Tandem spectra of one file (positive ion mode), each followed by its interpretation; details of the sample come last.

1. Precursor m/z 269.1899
strong (>30%): 213.1275 [C15H17O+] 269.1900 [precursor]
medium (5-30%): 81.0705 [C6H9+] 83.0863 [C6H11+] 93.0703 [C7H9+] 95.0861 [C7H11+] 97.1019 [C7H13+] 107.0860 [C8H11+] 109.1016 [C8H13+] 121.1017 [C9H13+] 123.1173 [C9H15+] 135.1168 [C10H15+] 171.0806 [C12H11O+] 227.1430 [C16H19O+] 228.2320 251.1439
weak (<5%): 79.0550 [C6H7+] 85.0653 [C5H9O+] 105.0701 [C8H9+] 113.0964 [C7H13O+] 119.0860 [C9H11+] 133.1014 [C10H13+] 137.1325 [C10H17+] 149.0961 [C10H13O+] 149.1329 [C11H17+] 157.1012 [C12H13+] 177.1642 [C13H21+] 185.1326 [C14H17+] 187.1118 [C13H15O+] 195.1165 209.1326 [C16H17+] 226.1358 [C16H18O+•] 233.2265 241.1582 251.1787 251.2011
Interpretation: The ion is C19H25O+. RT 10.8 min.
Ranked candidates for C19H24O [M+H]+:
- CC1CCCC2(C)C1=CC(=O)c1cc(C(C)C)ccc12 (10%)
- not listed (90%)

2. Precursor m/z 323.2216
strong (>30%): 165.0912 [C10H13O2+] 193.1225 [C12H17O2+] 291.1958 [C18H27O3+]
medium (5-30%): 79.0549 [C6H7+] 81.0706 [C6H9+] 83.0863 [C6H11+] 93.0704 [C7H9+] 95.0861 [C7H11+] 97.1018 [C7H13+] 99.0808 [C6H11O+] 105.0704 [C8H9+] 107.0860 [C8H11+] 109.1016 [C8H13+] 119.0861 [C9H11+] 121.1015 [C9H13+] 123.0809 [C8H11O+] 123.1173 [C9H15+] 125.0599 [C7H9O2+] 125.0963 [C8H13O+] 133.1013 [C10H13+] 135.0807 [C9H11O+] 135.1172 [C10H15+] 139.0754 [C8H11O2+] 147.1168 [C11H15+] 149.1324 [C11H17+] 151.1121 [C10H15O+] 153.0911 [C9H13O2+] 171.1019 [C9H15O3+] 177.1273 [C12H17O+] 179.1069 [C11H15O2+] 245.1900 [C17H25O+] 263.1442 263.2015 [C17H27O2+] 273.1846 305.2458 323.2234 [precursor]
Interpretation: The ion is C19H31O4+. RT 10.7 min.

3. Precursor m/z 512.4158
strong (>30%): 89.0603 [C4H9O2+] 133.0862 [C6H13O3+] 327.2014
medium (5-30%): 95.0863 [C7H11+] 177.1123 [C8H17O4+] 239.1483
weak (<5%): 81.0705 83.0863 85.1019 87.0446 93.0705 107.0860 109.0650 109.1016 [C8H13+] 117.0912 119.0858 123.0808 123.1169 135.0809 135.1174 157.1010 159.1176 161.0963 179.1078 191.1466 197.1330 211.1497 225.1289 271.1722 283.2651 327.2393 361.2184 477.2273
Interpretation: Likely formula C26H54O8 ([M+NH4]+, ion C26H58NO8+). Likely class: Organooxygen compounds. RT 10.8 min.
Ranked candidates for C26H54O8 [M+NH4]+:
- Dodecylheptaglycol, CCCCCCCCCCCCOCCOCCOCCOCCOCCOCCOCCO (30%)
- CCCCCCCCCCC(C)OCCOCCOCCOCCOCCOCCOCCO (in silico) (5%)
- not listed (65%)

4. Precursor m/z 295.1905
strong (>30%): 81.0706 [C6H9+] 95.0497 [C6H7O+] 95.0861 [C7H11+] 107.0858 [C8H11+] 109.1017 [C8H13+] 115.0395 [C5H7O3+] 119.0858 [C9H11+] 121.1014 [C9H13+] 133.1013 [C10H13+] 135.1171 [C10H15+] 207.1010 221.1906 [C15H25O+] 263.2012 277.2171
medium (5-30%): 79.0551 [C6H7+] 83.0861 [C6H11+] 87.0448 [C4H7O2+] 91.0550 [C7H7+] 93.0707 [C7H9+] 97.1018 [C7H13+] 105.0704 [C8H9+] 111.0810 [C7H11O+] 113.0602 [C6H9O2+] 123.0807 [C8H11O+] 123.1173 [C9H15+] 147.1172 [C11H15+] 149.1329 [C11H17+] 161.1329 [C12H17+] 175.1490 [C13H19+] 203.1799 [C15H23+] 217.1960 [C16H25+] 235.1482 235.2065 253.1584 263.1653 [C16H23O3+] 277.1576
Interpretation: The ion is C17H27O4+. RT 10.8 min.

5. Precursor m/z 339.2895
strong (>30%): 81.0705 [C6H9+] 95.0861 [C7H11+] 107.0861 [C8H11+] 109.1016 [C8H13+] 121.1015 [C9H13+] 123.1171 [C9H15+] 149.1326 [C11H17+] 151.1483 [C11H19+] 321.2784
medium (5-30%): 83.0861 [C6H11+] 85.0654 [C5H9O+] 91.0547 [C7H7+] 93.0706 [C7H9+] 97.1016 [C7H13+] 105.0707 [C8H9+] 111.0807 [C7H11O+] 113.0603 [C6H9O2+] 119.0861 [C9H11+] 123.0807 [C8H11O+] 133.1014 [C10H13+] 135.0806 [C9H11O+] 135.1170 [C10H15+] 137.0966 [C9H13O+] 137.1326 [C10H17+] 145.1018 [C11H13+] 147.1171 [C11H15+] 159.1170 [C12H15+] 163.1487 [C12H19+] 173.1326 [C13H17+] 191.1796 [C14H23+] 265.1572 279.1740 289.2177 303.2701 [C21H35O+] 307.1700 307.2270
Interpretation: The ion is C21H39O3+. RT 10.8 min.

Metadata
Source given for the study: environmental samples
Acquired on: Q Exactive
Preparation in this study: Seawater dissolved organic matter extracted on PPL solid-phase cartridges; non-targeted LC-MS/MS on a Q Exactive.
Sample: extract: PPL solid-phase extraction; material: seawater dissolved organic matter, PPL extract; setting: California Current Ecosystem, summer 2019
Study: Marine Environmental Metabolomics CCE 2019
